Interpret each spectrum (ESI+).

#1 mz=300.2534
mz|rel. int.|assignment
127.1120|100|C8H15O+
139.1122|35|C9H15O+
156.1386|28|C9H18NO+
71.0499|25|C4H7O+
109.1017|21|C8H13+
97.1014|17|C7H13+
69.0704|17|C5H9+
121.1012|16|C9H13+
81.0702|11|C6H9+
111.1170|11|C8H15+
67.0548|11|C5H7+
283.2269|11|C17H31O3+ (NH3 lost)
57.0705|11|C4H9+
95.0856|10|C7H11+
Assignment: The ion is C17H34NO3+. Estimated probability 1.00. Retention time: 9.6 min.

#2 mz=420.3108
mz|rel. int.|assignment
74.0970|100|C4H12N+
57.0706|14|C4H9+
71.0863|12|C5H11+
218.7897|10|
149.0235|8|C8H5O3+
85.1020|6|C6H13+
303.3285|3|
72.0897|3|
52.8959|3|
Assignment: The ion is C25H42NO4+. Estimated probability 0.98. Retention time: 9.7 min.

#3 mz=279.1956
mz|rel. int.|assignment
279.1964|100|C17H27O3+ (precursor)
95.0859|54|C7H11+
81.0705|44|C6H9+
109.1016|37|C8H13+
107.0859|29|C8H11+
121.1015|28|C9H13+
69.0705|24|C5H9+
93.0704|23|C7H9+
57.0706|22|C4H9+
219.0573|21|
123.1171|21|C9H15+
261.1856|21|C17H25O2+ (H2O lost)
219.1749|20|C15H23O+ (C2H4O2 lost)
67.0548|19|C5H7+
Assignment: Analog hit: bempedoic acid | CC(C)(CCCCCC(O)CCCCCC(C)(C)C(=O)O)C(=O)O | [M+H-2H2O]+ | delta -30.0470 | -C2H6. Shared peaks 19, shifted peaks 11. Ion formula C17H27O3+. Treat the relationship as a lead only. Retention time: 9.5 min.

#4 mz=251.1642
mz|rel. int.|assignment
251.1643|100|C15H23O3+ (precursor)
191.1432|22|C13H19O+ (C2H4O2 lost)
121.1014|16|C9H13+
107.0859|11|C8H11+
57.0706|9|C4H9+
163.1482|8|C12H19+ (C3H4O3 lost)
95.0861|7|C7H11+
135.1169|6|C10H15+
173.1326|6|C13H17+ (C2H6O3 lost)
209.1534|5|C13H21O2+ (C2H2O lost)
93.0704|5|C7H9+
69.0705|5|C5H9+
81.0706|5|C6H9+
149.0963|4|C10H13O+
Assignment: The ion is C15H23O3+. Estimated probability 1.00. Retention time: 9.7 min.

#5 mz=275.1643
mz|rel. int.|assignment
257.1540|100|C17H21O2+ (H2O lost)
275.1638|62|C17H23O3+ (precursor)
215.1790|44|
145.1015|39|C11H13+
159.1171|36|C12H15+
95.0861|36|C7H11+
81.0706|34|C6H9+
93.0707|34|C7H9+
107.0858|33|C8H11+
133.1018|33|C10H13+
121.1015|31|C9H13+
147.1166|31|C11H15+
119.0862|30|C9H11+
257.1901|28|
Assignment: The ion is C17H23O3+. Estimated probability 1.00. Retention time: 9.6 min.
Ranked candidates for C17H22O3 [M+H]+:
Podocarpic acid, CC1(C(=O)O)CCCC2(C)c3cc(O)ccc3CCC12 (39%)
not listed (61%)

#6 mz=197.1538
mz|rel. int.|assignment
95.0860|100|C7H11+
57.0706|100|C4H9+
109.1016|98|C8H13+ (C4H8O2 lost)
151.1483|83|C11H19+ (CH2O2 lost)
197.1536|72|C12H21O2+ (precursor)
81.0705|57|C6H9+
83.0862|46|C6H11+
69.0706|36|C5H9+
179.1429|35|C12H19O+ (H2O lost)
137.0962|28|C9H13O+ (C3H8O lost)
67.0549|28|C5H7+
71.0498|27|C4H7O+
137.1323|26|C10H17+ (C2H4O2 lost)
71.0859|23|C5H11+
Assignment: The ion is C12H21O2+. Estimated probability 1.00. Retention time: 9.7 min.

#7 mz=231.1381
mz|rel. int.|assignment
231.1380|100|C15H19O2+ (precursor)
195.1170|52|C15H15+ (2 H2O lost)
117.0703|50|C9H9+
81.0705|47|C6H9+
133.0285|42|C8H5O2+ (C7H14 lost)
129.0701|42|C10H9+
143.0857|42|C11H11+ (C4H8O2 lost)
69.0706|33|C5H9+
213.1269|33|
135.0444|29|C8H7O2+ (C7H12 lost)
147.0443|28|C9H7O2+ (C6H12 lost)
185.1321|27|
131.0858|26|C10H11+
157.1012|26|C12H13+ (C3H6O2 lost)
Assignment: The ion is C15H19O2+. Estimated probability 1.00. Retention time: 9.6 min.

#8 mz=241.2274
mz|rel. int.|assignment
200.2010|100|C12H26NO+ (C2H3N lost)
69.0705|9|C5H9+
88.0762|9|C4H10NO+
57.0705|8|C4H9+
83.0861|6|C6H11+
95.0859|5|C7H11+
81.0705|5|C6H9+
55.0550|5|C4H7+
223.1116|5|
107.0859|5|C8H11+
71.0862|4|C5H11+
102.0917|4|C5H12NO+
97.1017|4|C7H13+
195.1167|4|
Assignment: The ion is C14H29N2O+. Estimated probability 0.95. Retention time: 9.7 min.

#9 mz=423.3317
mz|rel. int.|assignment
59.0499|100|C3H7O+
80.9485|26|
74.0972|20|
57.0706|16|C4H9+
115.1121|7|C7H15O+
173.1541|4|C10H21O2+
303.3161|4|
69.0704|4|
117.0914|4|
81.0705|3|
121.1011|3|
197.1320|3|
67.0544|3|
147.1166|3|
Assignment: The ion is C22H47O7+. Class: Organooxygen compounds. Estimated probability 0.99. Retention time: 9.6 min.
Ranked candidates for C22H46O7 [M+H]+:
CCCCOCC(C)OCC(C)OCC(C)OCC(C)OCC(C)OCC(C)O (22%)
CCCCOC(C)COC(C)COC(C)COC(C)COC(C)COC(C)CO (6%)
CC(C)COC(C)COC(C)COC(C)COC(C)COC(C)COC(C)CO (5%)
not listed (67%)

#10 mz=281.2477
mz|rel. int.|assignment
69.0705|100|C5H9+
95.0860|94|C7H11+
81.0705|90|C6H9+
83.0861|79|C6H11+
57.0706|73|C4H9+
109.1015|54|C8H13+
97.1017|53|C7H13+
71.0862|46|C5H11+
107.0861|40|C8H11+
67.0549|39|C5H7+
55.0549|37|C4H7+
133.1016|32|C10H13+
93.0704|31|C7H9+
119.0859|29|C9H11+
Assignment: The ion is C18H33O2+. Class: Fatty Acyls. Estimated probability 1.00. Retention time: 9.6 min.

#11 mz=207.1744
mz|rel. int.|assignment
207.1743|100|C14H23O+ (precursor)
189.1638|81|C14H21+ (H2O lost)
95.0860|73|C7H11+
81.0705|55|C6H9+
109.1016|47|C8H13+ (C6H10O lost)
133.1014|46|C10H13+ (C4H10O lost)
115.9644|42|
147.1170|34|C11H15+ (C3H8O lost)
119.0858|32|C9H11+ (C5H12O lost)
107.0860|31|C8H11+
67.0549|30|C5H7+
121.1014|29|C9H13+ (C5H10O lost)
69.0705|27|C5H9+
55.0549|23|C4H7+
Assignment: The ion is C14H23O+. Estimated probability 1.00. Retention time: 9.7 min.

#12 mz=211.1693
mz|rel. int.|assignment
95.0861|100|C7H11+
109.1016|76|C8H13+
211.1694|71|C13H23O2+ (precursor)
81.0705|64|C6H9+
69.0706|63|C5H9+
127.0755|56|C7H11O2+ (C6H12 lost)
123.0809|54|C8H11O+ (C5H12O lost)
57.0707|53|C4H9+
169.1012|46|
83.0859|46|C6H11+
153.0913|44|C9H13O2+ (C4H10 lost)
71.0862|44|C5H11+
55.0549|38|C4H7+
67.0548|35|C5H7+
Assignment: The ion is C13H23O2+. Estimated probability 1.00. Retention time: 9.7 min.

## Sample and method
Source given for the study: environmental samples
Acquired on: Q Exactive HF
Preparation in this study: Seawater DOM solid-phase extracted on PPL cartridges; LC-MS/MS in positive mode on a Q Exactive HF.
Extract: PPL solid-phase extraction
Material: seawater dissolved organic matter
Setting: ocean cast 43
Method: LC-MS/MS positive mode, Q Exactive HF
Dataset: LC-MS/MS based non-targeted metabolomics from PPL solid-phase-extracted DOM from EXPORTS
